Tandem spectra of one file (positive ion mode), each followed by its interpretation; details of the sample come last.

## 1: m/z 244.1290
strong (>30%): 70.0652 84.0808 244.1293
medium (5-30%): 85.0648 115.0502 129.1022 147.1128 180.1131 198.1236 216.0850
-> Ion formula C10H18N3O4+; adduct and structure open. Estimated probability 0.97. Energy setting: 30.

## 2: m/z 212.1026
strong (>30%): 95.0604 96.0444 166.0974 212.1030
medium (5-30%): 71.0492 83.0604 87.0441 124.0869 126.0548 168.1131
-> Ion formula C9H14N3O3+; adduct and structure open. Class: Carboxylic acids and derivatives. Estimated probability 1.00. Energy setting: 30.

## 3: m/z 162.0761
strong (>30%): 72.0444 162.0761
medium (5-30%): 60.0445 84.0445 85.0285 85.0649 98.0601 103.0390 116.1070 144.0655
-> Ion formula C6H12NO4+; adduct and structure open. Class: Organooxygen compounds. Estimated probability 1.00. Energy setting: 30.

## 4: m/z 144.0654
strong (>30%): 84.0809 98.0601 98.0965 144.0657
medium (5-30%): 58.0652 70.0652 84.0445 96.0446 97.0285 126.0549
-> Ion formula C6H10NO3+; adduct and structure open. Estimated probability 0.95. Possibly an in-source product of scan 3. Energy setting: 30.

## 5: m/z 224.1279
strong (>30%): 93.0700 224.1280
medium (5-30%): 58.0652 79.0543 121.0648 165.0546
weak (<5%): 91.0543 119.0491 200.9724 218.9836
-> Ion formula C12H18NO3+; adduct and structure open. Estimated probability 1.00. Energy setting: 30.
Candidates for C12H18NO3 [M]+, with the chance of each: 0.10 tyrosine betaine, C[N+](C)(C)C(Cc1ccc(O)cc1)C(=O)O | 0.05 C[N+](C)(C)CC(OC(=O)O)c1ccccc1 (in silico) | 0.85 none of these

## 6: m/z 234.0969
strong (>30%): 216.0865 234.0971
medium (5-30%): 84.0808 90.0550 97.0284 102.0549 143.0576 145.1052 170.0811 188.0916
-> Ion formula C9H16NO6+; adduct and structure open. Class: Carboxylic acids and derivatives. Estimated probability 1.00. Energy setting: 30.

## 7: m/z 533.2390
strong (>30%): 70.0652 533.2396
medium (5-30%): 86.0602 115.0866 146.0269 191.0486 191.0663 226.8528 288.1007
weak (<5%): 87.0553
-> Ion C21H37N6O8S+, likely [M+H]+ of C21H36N6O8S; structure open. Class: Polypeptides. Estimated probability 0.95. Energy setting: 30.

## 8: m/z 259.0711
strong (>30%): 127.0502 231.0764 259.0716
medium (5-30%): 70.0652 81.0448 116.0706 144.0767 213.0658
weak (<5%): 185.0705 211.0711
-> Ion formula C13H11N2O4+; adduct and structure open. Estimated probability 0.99. Energy setting: 30.

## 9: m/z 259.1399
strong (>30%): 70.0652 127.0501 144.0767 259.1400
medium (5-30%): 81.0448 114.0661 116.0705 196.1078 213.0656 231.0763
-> Ion C10H19N4O4+, likely [M+H]+ of C10H18N4O4; structure open. Class: Carboxylic acids and derivatives. Estimated probability 0.95. Energy setting: 30.
Candidates for C10H18N4O4 [M+H]+, with the chance of each: 0.10 CC1(CO)NC(=NCCCC(N)C(=O)O)NC1=O | 0.05 NC(CCCN=C1NC(=O)C(CCO)N1)C(=O)O | 0.85 none of these

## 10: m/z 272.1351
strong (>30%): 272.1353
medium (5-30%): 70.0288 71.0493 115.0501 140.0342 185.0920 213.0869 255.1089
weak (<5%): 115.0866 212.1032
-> Ion formula C10H18N5O4+; adduct and structure open. Class: Carboxylic acids and derivatives. Estimated probability 0.97. Energy setting: 30.

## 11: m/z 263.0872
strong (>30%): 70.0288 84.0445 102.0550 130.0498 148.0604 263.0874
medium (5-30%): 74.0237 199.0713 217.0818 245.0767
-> Ion C9H15N2O7+, likely [M+H]+ of C9H14N2O7; structure open. Estimated probability 1.00. Energy setting: 30.
Candidates for C9H14N2O7 [M+H]+, with the chance of each: 0.28 beta-Asp-Glu, NC(CC(=O)NC(CCC(=O)O)C(=O)O)C(=O)O | 0.04 Asp-Glu, NC(CC(=O)O)C(=O)NC(CCC(=O)O)C(=O)O | 0.68 none of these

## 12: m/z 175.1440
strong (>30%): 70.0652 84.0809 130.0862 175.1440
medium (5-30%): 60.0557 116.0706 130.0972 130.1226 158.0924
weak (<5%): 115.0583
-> Ion formula C8H19N2O2+; adduct and structure open. Class: Carboxylic acids and derivatives. Estimated probability 1.00. Energy setting: 30.

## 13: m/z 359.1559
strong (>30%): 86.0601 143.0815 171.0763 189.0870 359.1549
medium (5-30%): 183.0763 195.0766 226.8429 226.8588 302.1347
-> Ion C14H23N4O7+, likely [M+H]+ of C14H22N4O7; structure open. Class: Carboxylic acids and derivatives. Estimated probability 0.98. Energy setting: 30.
Candidates for C14H22N4O7 [M+H]+, with the chance of each: 0.17 NCC(=O)N1CC(O)CC1C(=O)N1CC(O)CC1C(=O)NCC(=O)O (in silico) | 0.83 none of these

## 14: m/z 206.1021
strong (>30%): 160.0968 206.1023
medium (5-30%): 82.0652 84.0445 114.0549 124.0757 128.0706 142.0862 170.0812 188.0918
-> Ion formula C8H16NO5+; adduct and structure open. Class: Carboxylic acids and derivatives. Estimated probability 1.00. Energy setting: 30.

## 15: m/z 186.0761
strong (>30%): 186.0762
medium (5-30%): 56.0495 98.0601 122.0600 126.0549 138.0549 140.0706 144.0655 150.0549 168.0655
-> Ion formula C8H12NO4+; adduct and structure open. Estimated probability 1.00. Energy setting: 30.

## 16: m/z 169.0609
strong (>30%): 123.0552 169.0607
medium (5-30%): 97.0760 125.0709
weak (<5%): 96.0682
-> Ion formula C7H9N2O3+; adduct and structure open. Class: Azoles. Estimated probability 1.00. Energy setting: 30.

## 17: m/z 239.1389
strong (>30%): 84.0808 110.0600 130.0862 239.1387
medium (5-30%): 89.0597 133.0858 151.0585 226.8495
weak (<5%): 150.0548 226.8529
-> Ion C12H19N2O3+, likely [M+H]+ of C12H18N2O3; structure open. Estimated probability 0.92. Energy setting: 30.
Candidates for C12H18N2O3 [M+H]+, with the chance of each: 0.15 2-amino-6-(2-methyl-4-oxopyridin-1-yl)hexanoic acid, Cc1cc(=O)ccn1CCCCC(N)C(=O)O | 0.03 NC(CCCCNc1ccc(O)cc1)C(=O)O (in silico) | 0.82 none of these

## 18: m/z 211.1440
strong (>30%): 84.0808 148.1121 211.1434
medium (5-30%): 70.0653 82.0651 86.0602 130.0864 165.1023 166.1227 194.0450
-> Ion formula C11H19N2O2+; adduct and structure open. Class: Carboxylic acids and derivatives. Estimated probability 1.00. Energy setting: 30.

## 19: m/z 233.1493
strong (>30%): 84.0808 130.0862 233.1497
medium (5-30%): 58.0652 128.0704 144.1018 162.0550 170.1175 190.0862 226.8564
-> Ion C10H21N2O4+, likely [M+H]+ of C10H20N2O4; structure open. Class: Carboxylic acids and derivatives. Estimated probability 0.70. Energy setting: 30.

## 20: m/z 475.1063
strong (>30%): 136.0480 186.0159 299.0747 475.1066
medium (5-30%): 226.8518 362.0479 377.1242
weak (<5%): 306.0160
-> Unassigned. Energy setting: 30.

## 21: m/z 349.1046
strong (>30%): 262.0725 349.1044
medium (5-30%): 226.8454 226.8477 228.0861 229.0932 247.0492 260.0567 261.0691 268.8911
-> No annotation. Energy setting: 30.

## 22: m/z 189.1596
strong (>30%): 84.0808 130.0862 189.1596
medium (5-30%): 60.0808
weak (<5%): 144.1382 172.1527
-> Ion formula C9H21N2O2+; adduct and structure open. Class: Carboxylic acids and derivatives. Estimated probability 1.00. Energy setting: 30.

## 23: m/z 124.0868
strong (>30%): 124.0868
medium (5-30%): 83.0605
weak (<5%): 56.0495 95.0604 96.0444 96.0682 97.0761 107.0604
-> Ion formula C6H10N3+; adduct and structure open. Estimated probability 1.00. Energy setting: 30.

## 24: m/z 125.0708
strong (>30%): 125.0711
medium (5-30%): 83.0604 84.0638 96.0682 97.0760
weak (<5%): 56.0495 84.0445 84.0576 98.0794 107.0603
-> Ion formula C6H9N2O+; adduct and structure open. Possibly formed in the source. Estimated probability 1.00. Energy setting: 30.

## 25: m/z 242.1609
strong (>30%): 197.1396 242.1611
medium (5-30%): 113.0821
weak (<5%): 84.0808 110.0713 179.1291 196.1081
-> Ion formula C10H20N5O2+; adduct and structure open. This ion alone may not settle the call. Estimated probability 0.94. Energy setting: 30.

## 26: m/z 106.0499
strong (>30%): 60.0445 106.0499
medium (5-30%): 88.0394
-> Ion formula C3H8NO3+; adduct and structure open. Class: Carboxylic acids and derivatives. Estimated probability 1.00. Energy setting: 30.

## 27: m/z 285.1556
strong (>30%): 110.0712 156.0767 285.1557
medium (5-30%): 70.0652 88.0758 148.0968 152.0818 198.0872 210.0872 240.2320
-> Ion C12H21N4O4+, likely [M+H]+ of C12H20N4O4; structure open. Class: Peptidomimetics. Estimated probability 1.00. Energy setting: 30.

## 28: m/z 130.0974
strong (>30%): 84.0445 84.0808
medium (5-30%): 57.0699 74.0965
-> Ion formula C5H12N3O+; adduct and structure open. Possibly formed in the source. Estimated probability 0.98. Energy setting: 30.

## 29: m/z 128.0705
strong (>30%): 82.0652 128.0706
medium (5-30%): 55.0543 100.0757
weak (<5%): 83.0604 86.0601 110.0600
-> Ion formula C6H10NO2+; adduct and structure open. Class: Carboxylic acids and derivatives. Estimated probability 1.00. Energy setting: 30.

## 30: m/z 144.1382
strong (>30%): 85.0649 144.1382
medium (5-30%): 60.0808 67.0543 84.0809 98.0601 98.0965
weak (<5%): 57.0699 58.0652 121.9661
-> Ion formula C8H18NO+; adduct and structure open. Estimated probability 1.00. Energy setting: 30.
Candidates for C8H18NO [M]+, with the chance of each: 0.10 trimethyl(5-oxopentyl)azanium, C[N+](C)(C)CCCCC=O | 0.06 N,N,N-trimethyl-N-(4-oxopentyl)ammonium, CC(=O)CCC[N+](C)(C)C | 0.03 CC(CC=O)C[N+](C)(C)C (in silico) | 0.81 none of these

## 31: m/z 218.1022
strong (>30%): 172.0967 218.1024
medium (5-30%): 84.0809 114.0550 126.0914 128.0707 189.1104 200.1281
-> Ion C9H16NO5+, likely [M+H]+ of C9H15NO5; structure open. Class: Carboxylic acids and derivatives. Estimated probability 0.97. Energy setting: 30.
Candidates for C9H15NO5 [M+H]+, with the chance of each: 0.09 O=C(O)C(O)CCN1CCCC1C(=O)O (in silico) | 0.08 CC(O)(CN1CCCC1C(=O)O)C(=O)O (in silico) | 0.83 none of these

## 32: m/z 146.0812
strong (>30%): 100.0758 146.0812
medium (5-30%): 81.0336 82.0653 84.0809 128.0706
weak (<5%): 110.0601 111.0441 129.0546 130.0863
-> Ion formula C6H12NO3+; adduct and structure open. Estimated probability 1.00. Energy setting: 30.

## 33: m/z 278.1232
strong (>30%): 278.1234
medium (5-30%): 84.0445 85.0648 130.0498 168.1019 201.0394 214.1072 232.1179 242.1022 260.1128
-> Ion C11H20NO7+, likely [M+H]+ of C11H19NO7; structure open. Class: Carboxylic acids and derivatives. Estimated probability 0.94. Energy setting: 30.

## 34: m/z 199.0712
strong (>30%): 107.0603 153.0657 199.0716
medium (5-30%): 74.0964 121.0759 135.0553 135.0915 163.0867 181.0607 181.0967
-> Ion formula C8H11N2O4+; adduct and structure open. Class: Carboxylic acids and derivatives. Estimated probability 1.00. Energy setting: 30.

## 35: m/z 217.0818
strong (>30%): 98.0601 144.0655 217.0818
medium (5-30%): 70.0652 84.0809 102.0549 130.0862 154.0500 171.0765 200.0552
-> Ion formula C8H13N2O5+; adduct and structure open. Estimated probability 0.99. Energy setting: 30.

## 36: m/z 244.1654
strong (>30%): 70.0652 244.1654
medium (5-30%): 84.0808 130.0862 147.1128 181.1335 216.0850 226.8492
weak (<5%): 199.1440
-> Ion C11H22N3O3+, likely [M+H]+ of C11H21N3O3; structure open. Class: Carboxylic acids and derivatives. Estimated probability 0.96. Energy setting: 30.
Candidates for C11H21N3O3 [M+H]+, with the chance of each: 0.16 Lysylproline, NCCCCC(N)C(=O)N1CCCC1C(=O)O | 0.14 prolyllysine, NCCCCC(NC(=O)C1CCCN1)C(=O)O | 0.70 none of these

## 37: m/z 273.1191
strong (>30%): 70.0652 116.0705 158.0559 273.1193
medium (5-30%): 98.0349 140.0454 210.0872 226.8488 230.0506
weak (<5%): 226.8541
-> Ion C10H17N4O5+, likely [M+H]+ of C10H16N4O5; structure open. Class: Carboxylic acids and derivatives. Estimated probability 0.93. Energy setting: 30.
Candidates for C10H16N4O5 [M+H]+, with the chance of each: 0.21 NC(CCCN=C1NC(=O)C(CC(=O)O)N1)C(=O)O (in silico) | 0.79 none of these

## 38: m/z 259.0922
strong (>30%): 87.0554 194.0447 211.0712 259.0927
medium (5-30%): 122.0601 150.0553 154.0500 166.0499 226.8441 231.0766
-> Ion formula C10H15N2O6+; adduct and structure open. Estimated probability 0.99. Energy setting: 30.
